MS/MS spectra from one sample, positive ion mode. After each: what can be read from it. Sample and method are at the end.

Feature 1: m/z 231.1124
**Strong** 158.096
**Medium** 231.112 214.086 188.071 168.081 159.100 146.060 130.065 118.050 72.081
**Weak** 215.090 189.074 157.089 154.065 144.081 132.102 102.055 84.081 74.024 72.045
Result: C13H14N2O2, seen as [M+H]+. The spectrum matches Tetrahydroharman-3-carboxylic acid, CC1NC(C(=O)O)Cc2c1[nH]c1ccccc21 (MSI level 2). RT = 1.7 min.
Fragment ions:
- 74.024 C2H4NO2+
- 102.055 C4H8NO2+
- 130.065 C9H8N+ indolylmethyl (quinolinium)
- 144.081 C10H10N+
- 146.060 C9H8NO+
- 154.065 C11H8N+
- 158.096 C11H12N+
- 168.081 C12H10N+
- 188.071 C11H10NO2+
- 214.086 C13H12NO2+
- 231.112 C13H15N2O2+ precursor

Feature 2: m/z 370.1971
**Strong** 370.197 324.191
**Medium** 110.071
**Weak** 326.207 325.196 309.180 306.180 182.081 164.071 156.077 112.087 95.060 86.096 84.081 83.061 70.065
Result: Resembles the [M+H]+ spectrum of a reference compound (O=C(O)C(Cc1cnc[nH]1)NC1CCCC1, m/z 224.1394); the precursor differs by +C6H10O4. So [M+H]+ of C17H27N3O6. The formula is firmer than the structure. RT = 1.7 min.
Fragment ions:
- 83.061 C4H7N2+
- 95.060 C5H7N2+
- 110.071 C5H8N3+
- 112.087 C5H10N3+
- 156.077 C6H10N3O2+
- 324.191 C16H26N3O4+
- 326.207 C16H28N3O4+
- 370.197 C17H28N3O6+ precursor

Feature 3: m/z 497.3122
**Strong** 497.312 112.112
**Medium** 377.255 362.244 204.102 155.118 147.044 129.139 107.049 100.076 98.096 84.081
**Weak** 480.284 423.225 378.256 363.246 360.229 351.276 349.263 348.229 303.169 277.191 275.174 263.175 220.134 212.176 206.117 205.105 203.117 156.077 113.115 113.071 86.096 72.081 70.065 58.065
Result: Likely formula C28H40N4O4 ([M+H]+, ion C28H41N4O4+). RT = 1.7 min.
Ranked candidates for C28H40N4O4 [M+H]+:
- O=C1CC(c2ccc(O)cc2)NCCCNCCCCN(C(=O)CCc2ccc(O)cc2)CCCN1 (in silico) (0.20)
- none of these (0.80)
Fragment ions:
- 70.065 C4H8N+
- 72.081 C4H10N+
- 84.081 C5H10N+
- 98.096 C6H12N+
- 100.076 C5H10NO+
- 107.049 C7H7O+
- 112.112 C7H14N+
- 113.071 C5H9N2O+
- 129.139 C7H17N2+
- 147.044 C9H7O2+
- 155.118 C8H15N2O+
- 203.117 C12H15N2O+
- 204.102 C12H14NO2+
- 206.117 C12H16NO2+
- 220.134 C13H18NO2+
- 263.175 C15H23N2O2+
- 275.174 C16H23N2O2+
- 277.191 C16H25N2O2+
- 303.169 C17H23N2O3+
- 348.229 C19H30N3O3+
- 351.276 C19H35N4O2+
- 360.229 C20H30N3O3+
- 362.244 C20H32N3O3+
- 377.255 C20H33N4O3+
- 480.284 C28H38N3O4+
- 497.312 C28H41N4O4+ precursor

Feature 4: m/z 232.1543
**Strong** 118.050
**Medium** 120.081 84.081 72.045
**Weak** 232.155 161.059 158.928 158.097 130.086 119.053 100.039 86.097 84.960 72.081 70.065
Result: Ion formula C11H22NO4+; adduct and structure open. RT = 1.7 min.
Fragment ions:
- 70.065 C4H8N+
- 72.045 C3H6NO+
- 72.081 C4H10N+
- 84.081 C5H10N+
- 86.097 C5H12N+
- 100.039 C4H6NO2+
- 118.050 C4H8NO3+
- 120.081 C8H10N+
- 130.086 C6H12NO2+
- 232.155 C11H22NO4+ precursor

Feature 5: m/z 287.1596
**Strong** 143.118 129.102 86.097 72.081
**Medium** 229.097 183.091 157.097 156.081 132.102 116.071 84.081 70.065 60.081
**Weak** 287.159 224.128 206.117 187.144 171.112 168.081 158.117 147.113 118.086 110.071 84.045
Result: Likely formula C13H22N2O5 ([M+H]+, ion C13H23N2O5+). RT = 1.7 min.
Fragment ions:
- 60.081 C3H10N+
- 70.065 C4H8N+
- 72.081 C4H10N+
- 84.045 C4H6NO+
- 84.081 C5H10N+
- 86.097 C5H12N+
- 116.071 C5H10NO2+
- 118.086 C5H12NO2+
- 129.102 C6H13N2O+
- 132.102 C6H14NO2+
- 143.118 C7H15N2O+
- 147.113 C6H15N2O2+
- 156.081 C11H10N+
- 157.097 C7H13N2O2+
- 158.117 C8H16NO2+
- 168.081 C12H10N+
- 171.112 C8H15N2O2+
- 183.091 C12H11N2+
- 187.144 C9H19N2O2+
- 206.117 C12H16NO2+
- 224.128 C12H18NO3+
- 287.159 C13H23N2O5+ precursor

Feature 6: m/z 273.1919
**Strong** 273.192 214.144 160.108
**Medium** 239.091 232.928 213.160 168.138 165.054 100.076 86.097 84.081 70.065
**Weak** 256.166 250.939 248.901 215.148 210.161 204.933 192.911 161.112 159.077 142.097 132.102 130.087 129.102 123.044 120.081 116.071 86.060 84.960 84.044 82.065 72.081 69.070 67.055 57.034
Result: Likely formula C12H24N4O3 ([M+H]+, ion C12H25N4O3+). RT = 1.8 min.
Ranked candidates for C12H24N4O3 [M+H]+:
- CCC(C)C(NC(=O)CCCCNC(=N)N)C(=O)O (in silico) (0.15)
- CC(C)CC(NC(=O)CCCCNC(=N)N)C(=O)O (in silico) (0.03)
- none of these (0.82)
Fragment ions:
- 69.070 C5H9+
- 70.065 C4H8N+
- 72.081 C4H10N+
- 82.065 C5H8N+
- 84.081 C5H10N+
- 86.060 C4H8NO+
- 86.097 C5H12N+
- 100.076 C5H10NO+
- 116.071 C5H10NO2+
- 123.044 C7H7O2+
- 129.102 C6H13N2O+
- 130.087 C6H12NO2+
- 142.097 C6H12N3O+
- 160.108 C6H14N3O2+
- 168.138 C10H18NO+
- 213.160 C11H21N2O2+
- 214.144 C11H20NO3+
- 256.166 C12H22N3O3+
- 273.192 C12H25N4O3+ precursor

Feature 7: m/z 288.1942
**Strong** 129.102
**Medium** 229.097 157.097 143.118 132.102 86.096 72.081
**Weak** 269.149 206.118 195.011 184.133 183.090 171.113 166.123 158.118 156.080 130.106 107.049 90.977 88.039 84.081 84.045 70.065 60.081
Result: Likely formula C13H25N3O4 ([M+H]+, ion C13H26N3O4+). RT = 1.8 min.
Ranked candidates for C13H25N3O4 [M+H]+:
- Gly-Val-Leu, CC(C)CC(NC(=O)C(NC(=O)CN)C(C)C)C(=O)O (0.32)
- Gly-Val-Ile, CCC(C)C(NC(=O)C(NC(=O)CN)C(C)C)C(=O)O (0.07)
- none of these (0.61)
Fragment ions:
- 60.081 C3H10N+
- 70.065 C4H8N+
- 72.081 C4H10N+
- 84.045 C4H6NO+
- 84.081 C5H10N+
- 86.096 C5H12N+
- 107.049 C7H7O+
- 129.102 C6H13N2O+
- 132.102 C6H14NO2+
- 143.118 C7H15N2O+
- 156.080 C11H10N+
- 157.097 C7H13N2O2+
- 158.118 C8H16NO2+
- 166.123 C10H16NO+
- 171.113 C8H15N2O2+
- 184.133 C10H18NO2+

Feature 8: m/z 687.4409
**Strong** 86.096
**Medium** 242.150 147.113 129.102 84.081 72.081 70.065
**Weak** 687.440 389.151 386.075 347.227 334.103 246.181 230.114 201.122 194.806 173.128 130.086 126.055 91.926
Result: Likely formula C31H58N8O9 ([M+H]+, ion C31H59N8O9+). RT = 1.8 min.
Ranked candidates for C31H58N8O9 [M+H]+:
- CCC(C)C(N)C(=O)NC(CCC(N)=O)C(=O)NC(C(=O)NC(C(=O)NC(C(=O)NC(CCCCN)C(=O)O)C(C)C)C(C)O)C(C)C (in silico) (0.10)
- none of these (0.90)
Fragment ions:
- 70.065 C4H8N+
- 72.081 C4H10N+
- 84.081 C5H10N+
- 86.096 C5H12N+
- 129.102 C6H13N2O+
- 130.086 C6H12NO2+
- 147.113 C6H15N2O2+
- 173.128 C8H17N2O2+
- 242.150 C11H20N3O3+
- 246.181 C11H24N3O3+
- 687.440 C31H59N8O9+ precursor

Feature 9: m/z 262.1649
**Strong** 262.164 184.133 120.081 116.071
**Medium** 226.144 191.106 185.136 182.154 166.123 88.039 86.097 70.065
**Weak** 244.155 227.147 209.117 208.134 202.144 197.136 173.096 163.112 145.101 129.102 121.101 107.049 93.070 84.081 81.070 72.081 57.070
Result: Likely formula C12H23NO5 ([M+H]+, ion C12H24NO5+). RT = 1.8 min.
Fragment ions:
- 70.065 C4H8N+
- 81.070 C6H9+
- 84.081 C5H10N+
- 86.097 C5H12N+
- 88.039 C3H6NO2+
- 107.049 C7H7O+
- 116.071 C5H10NO2+
- 120.081 C8H10N+
- 145.101 C11H13+
- 163.112 C11H15O+
- 166.123 C10H16NO+
- 173.096 C12H13O+
- 182.154 C11H20NO+
- 184.133 C10H18NO2+
- 191.106 C12H15O2+
- 202.144 C10H20NO3+
- 208.134 C12H18NO2+
- 209.117 C12H17O3+
- 226.144 C12H20NO3+
- 244.155 C12H22NO4+
- 262.164 C12H24NO5+ precursor

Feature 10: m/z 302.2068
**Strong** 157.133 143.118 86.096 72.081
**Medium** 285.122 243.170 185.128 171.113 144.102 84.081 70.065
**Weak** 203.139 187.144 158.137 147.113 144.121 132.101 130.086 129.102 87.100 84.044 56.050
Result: Likely formula C14H27N3O4 ([M+H]+, ion C14H28N3O4+). RT = 1.8 min.
Ranked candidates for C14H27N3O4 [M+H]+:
- Ala-Val-Ile, CCC(C)C(NC(=O)C(NC(=O)C(C)N)C(C)C)C(=O)O (0.17)
- Ala-Val-Leu, CC(C)CC(NC(=O)C(NC(=O)C(C)N)C(C)C)C(=O)O (0.12)
- none of these (0.71)
Fragment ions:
- 56.050 C3H6N+
- 70.065 C4H8N+
- 72.081 C4H10N+
- 84.044 C4H6NO+
- 84.081 C5H10N+
- 86.096 C5H12N+
- 130.086 C6H12NO2+
- 132.101 C6H14NO2+
- 143.118 C7H15N2O+
- 144.102 C7H14NO2+
- 147.113 C6H15N2O2+
- 157.133 C8H17N2O+
- 171.113 C8H15N2O2+
- 185.128 C9H17N2O2+
- 187.144 C9H19N2O2+
- 203.139 C9H19N2O3+
- 243.170 C12H23N2O3+

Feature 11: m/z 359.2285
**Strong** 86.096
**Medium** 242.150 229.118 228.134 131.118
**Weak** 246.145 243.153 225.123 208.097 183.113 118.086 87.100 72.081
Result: Likely formula C16H30N4O5 ([M+H]+, ion C16H31N4O5+). RT = 1.8 min.
Ranked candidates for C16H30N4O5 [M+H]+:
- Ile-Gln-Val, CCC(C)C(N)C(=O)NC(CCC(N)=O)C(=O)NC(C(=O)O)C(C)C (0.19)
- Leu-Gln-Val, CC(C)CC(N)C(=O)NC(CCC(N)=O)C(=O)NC(C(=O)O)C(C)C (0.11)
- none of these (0.70)
Fragment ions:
- 86.096 C5H12N+
- 131.118 C6H15N2O+
- 183.113 C9H15N2O2+
- 225.123 C11H17N2O3+
- 228.134 C10H18N3O3+
- 229.118 C10H17N2O4+
- 242.150 C11H20N3O3+
- 246.145 C10H20N3O4+

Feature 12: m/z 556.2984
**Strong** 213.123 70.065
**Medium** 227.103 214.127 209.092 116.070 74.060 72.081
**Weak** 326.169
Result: Likely formula C25H41N5O9 ([M+H]+, ion C25H42N5O9+). Class: Polypeptides. RT = 1.8 min.
Ranked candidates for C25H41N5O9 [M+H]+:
- CC(=O)NC(C(=O)NC(C(=O)NC(C(=O)N1CCCC1C(=O)N1CCCC1C(=O)O)C(C)C)C(C)O)C(C)O (in silico) (0.20)
- none of these (0.80)
Fragment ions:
- 70.065 C4H8N+
- 72.081 C4H10N+
- 74.060 C3H8NO+
- 116.070 C5H10NO2+
- 209.092 C10H13N2O3+
- 213.123 C10H17N2O3+
- 227.103 C10H15N2O4+
- 326.169 C15H24N3O5+

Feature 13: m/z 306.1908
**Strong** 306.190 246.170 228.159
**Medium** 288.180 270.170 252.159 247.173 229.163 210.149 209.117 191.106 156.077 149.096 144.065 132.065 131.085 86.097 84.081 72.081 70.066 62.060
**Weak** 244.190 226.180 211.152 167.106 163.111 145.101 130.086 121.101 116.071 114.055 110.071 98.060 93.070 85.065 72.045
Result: Likely formula C14H27NO6 ([M+H]+, ion C14H28NO6+). RT = 1.8 min.
Fragment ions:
- 62.060 C2H8NO+
- 70.066 C4H8N+
- 72.045 C3H6NO+
- 72.081 C4H10N+
- 84.081 C5H10N+
- 85.065 C5H9O+
- 86.097 C5H12N+
- 93.070 C7H9+
- 98.060 C5H8NO+
- 114.055 C5H8NO2+
- 116.071 C5H10NO2+
- 121.101 C9H13+
- 130.086 C6H12NO2+
- 131.085 C10H11+
- 132.065 C5H10NO3+
- 144.065 C6H10NO3+
- 145.101 C11H13+
- 149.096 C10H13O+
- 163.111 C11H15O+
- 167.106 C10H15O2+
- 191.106 C12H15O2+
- 209.117 C12H17O3+
- 210.149 C12H20NO2+
- 226.180 C13H24NO2+
- 228.159 C12H22NO3+
- 244.190 C13H26NO3+
- 246.170 C12H24NO4+
- 252.159 C14H22NO3+
- 270.170 C14H24NO4+
- 288.180 C14H26NO5+
- 306.190 C14H28NO6+ precursor

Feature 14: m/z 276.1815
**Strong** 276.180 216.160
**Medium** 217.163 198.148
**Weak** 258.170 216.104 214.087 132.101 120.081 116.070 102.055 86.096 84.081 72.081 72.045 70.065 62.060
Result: Likely formula C13H25NO5 ([M+H]+, ion C13H26NO5+). RT = 1.8 min.
Fragment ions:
- 70.065 C4H8N+
- 84.081 C5H10N+
- 86.096 C5H12N+
- 120.081 C8H10N+
- 198.148 C11H20NO2+
- 216.160 C11H22NO3+
- 276.180 C13H26NO5+ precursor

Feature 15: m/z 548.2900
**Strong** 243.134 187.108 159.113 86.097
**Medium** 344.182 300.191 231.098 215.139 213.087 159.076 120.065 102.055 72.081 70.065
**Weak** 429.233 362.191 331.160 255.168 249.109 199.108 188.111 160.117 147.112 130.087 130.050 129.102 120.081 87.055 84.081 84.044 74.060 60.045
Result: Likely formula C23H41N5O10 ([M+H]+, ion C23H42N5O10+). RT = 1.8 min.
Ranked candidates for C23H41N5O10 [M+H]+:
- CC(C)CC(NC(=O)C(NC(=O)C(N)CO)C(C)C)C(=O)NC(CCC(=O)O)C(=O)NC(C(=O)O)C(C)O (in silico) (0.14)
- none of these (0.86)
Fragment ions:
- 70.065 C4H8N+
- 72.081 C4H10N+
- 74.060 C3H8NO+
- 84.044 C4H6NO+
- 84.081 C5H10N+
- 86.097 C5H12N+
- 87.055 C3H7N2O+
- 102.055 C4H8NO2+
- 120.065 C4H10NO3+
- 120.081 C8H10N+
- 129.102 C6H13N2O+
- 159.076 C6H11N2O3+
- 159.113 C7H15N2O2+
- 187.108 C8H15N2O3+
- 213.087 C9H13N2O4+
- 215.139 C10H19N2O3+
- 231.098 C9H15N2O5+
- 243.134 C11H19N2O4+
- 300.191 C14H26N3O4+
- 344.182 C15H26N3O6+
- 362.191 C15H28N3O7+
- 429.233 C19H33N4O7+

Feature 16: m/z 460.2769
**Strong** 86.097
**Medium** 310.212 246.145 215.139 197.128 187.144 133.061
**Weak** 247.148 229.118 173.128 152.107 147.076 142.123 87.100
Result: Likely formula C20H37N5O7 ([M+H]+, ion C20H38N5O7+). RT = 1.9 min.
Fragment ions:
- 86.097 C5H12N+
- 133.061 C4H9N2O3+
- 142.123 C8H16NO+
- 187.144 C9H19N2O2+
- 197.128 C10H17N2O2+
- 215.139 C10H19N2O3+
- 229.118 C10H17N2O4+
- 246.145 C10H20N3O4+
- 310.212 C16H28N3O3+

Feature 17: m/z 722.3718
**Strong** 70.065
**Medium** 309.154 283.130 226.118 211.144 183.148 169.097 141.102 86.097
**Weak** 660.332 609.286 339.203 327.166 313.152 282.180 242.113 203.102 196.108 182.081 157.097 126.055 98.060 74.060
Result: Likely formula C33H51N7O11 ([M+H]+, ion C33H52N7O11+). Class: Polypeptides. RT = 1.9 min.
Ranked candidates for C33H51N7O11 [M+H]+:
- CC(C)CC(N)C(=O)N1CCCC1C(=O)NC(C)C(=O)NCC(=O)NC(C(=O)NC(C(=O)NC(Cc1ccc(O)cc1)C(=O)O)C(C)O)C(C)O (in silico) (0.16)
- none of these (0.84)
Fragment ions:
- 70.065 C4H8N+
- 74.060 C3H8NO+
- 86.097 C5H12N+
- 98.060 C5H8NO+
- 141.102 C7H13N2O+
- 169.097 C8H13N2O2+
- 183.148 C10H19N2O+
- 211.144 C11H19N2O2+
- 226.118 C10H16N3O3+
- 242.113 C10H16N3O4+

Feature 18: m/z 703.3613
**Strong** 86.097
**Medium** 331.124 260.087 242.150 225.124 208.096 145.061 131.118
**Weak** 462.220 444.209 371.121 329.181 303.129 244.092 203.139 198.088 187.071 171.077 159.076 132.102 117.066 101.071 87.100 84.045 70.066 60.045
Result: Likely formula C29H50N8O12 ([M+H]+, ion C29H51N8O12+). RT = 1.9 min.
Fragment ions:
- 60.045 C2H6NO+
- 70.066 C4H8N+
- 84.045 C4H6NO+
- 86.097 C5H12N+
- 101.071 C4H9N2O+
- 131.118 C6H15N2O+
- 132.102 C6H14NO2+
- 145.061 C5H9N2O3+
- 198.088 C8H12N3O3+
- 203.139 C9H19N2O3+
- 208.096 C11H14NO3+
- 225.124 C11H17N2O3+
- 242.150 C11H20N3O3+
- 244.092 C9H14N3O5+
- 462.220 C18H32N5O9+

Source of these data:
Organism or sample type: Mus musculus
Mass spectrometer: Q Exactive
Preparation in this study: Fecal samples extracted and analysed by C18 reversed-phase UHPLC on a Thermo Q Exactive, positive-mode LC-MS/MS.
This injection: material: feces; treatment: control (no sleep disruption); method: C18 RP UHPLC, Q Exactive, positive mode; medium: regular chow diet; strain: C57BL/6N; latitude and longitude as deposited: 42.06 N, 87.67 W; time: before sleep disruption
Title: ONR MouseStudy
Accession: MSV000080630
